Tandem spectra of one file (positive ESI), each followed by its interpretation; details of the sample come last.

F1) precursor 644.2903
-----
65.985 6%
85.029 6% = C4H5O2+
98.035 7%
107.049 8% = C7H7O+
137.059 10% = C8H9O2+
161.872 7%
163.075 55% = C10H11O2+
167.070 20% = C9H11O3+
173.023 8%
179.071 8%
192.137 7% = C12H18NO+
193.086 21% = C11H13O3+
195.101 78% = C11H15O3+
200.988 8% = C3H5O10+
209.080 13% = C11H13O4+
211.096 100% = C11H15O4+
240.185 6%
275.944 7%
337.177 12%
382.967 7%
395.278 7% = C23H39O5+
459.361 7%
-----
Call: Likely formula C30H42O14 ([M+NH4]+, ion C30H46NO14+). Retention 124 s.

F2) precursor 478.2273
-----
85.029 4% = C4H5O2+
149.059 7% = C9H9O2+
280.227 7% = C17H30NO2+
298.237 33% = C17H32NO3+
316.247 100% = C17H34NO4+
460.291 9%
-----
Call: Tentative composition C21H36NO11+. This ion alone may not settle the call. Retention 123 s.

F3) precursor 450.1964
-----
69.034 19% = C4H5O+
85.029 25% = C4H5O2+
87.044 31% = C4H7O2+
97.029 36% = C5H5O2+
115.039 99% = C5H7O3+
121.065 26% = C8H9O+
127.039 9%
133.049 100% = C5H9O4+
145.049 20% = C6H9O4+
145.065 25% = C10H9O+
150.076 18% = C5H12NO4+
163.060 6% = C6H11O5+
163.075 17% = C10H11O2+
175.075 8% = C11H11O2+
187.075 13% = C12H11O2+
205.086 12% = C12H13O3+
217.086 20% = C13H13O3+
229.086 5% = C14H13O3+
235.096 7% = C13H15O4+
247.097 6% = C14H15O4+
265.107 6%
450.202 5% = C19H32NO11+ (precursor)
-----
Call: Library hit: osmanthuside H; C19H28O11; [M+NH4]+; OCC1(O)COC(OCC2OC(OCCc3ccc(O)cc3)C(O)C(O)C2O)C1O. Could also be Darendoside A (OCC1OC(OCCc2ccc(O)cc2)C(OC2OCC(O)(CO)C2O)C(O)C1O). (Organooxygen compounds). Retention 124 s.

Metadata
Sample origin: Ruscus aculeatus
Acquired on: Orbitrap Fusion
Study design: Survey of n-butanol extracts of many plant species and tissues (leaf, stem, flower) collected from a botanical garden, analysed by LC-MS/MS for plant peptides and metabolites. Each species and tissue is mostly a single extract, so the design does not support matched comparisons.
Material: stem
Setting: botanical garden, adult live plants
Study: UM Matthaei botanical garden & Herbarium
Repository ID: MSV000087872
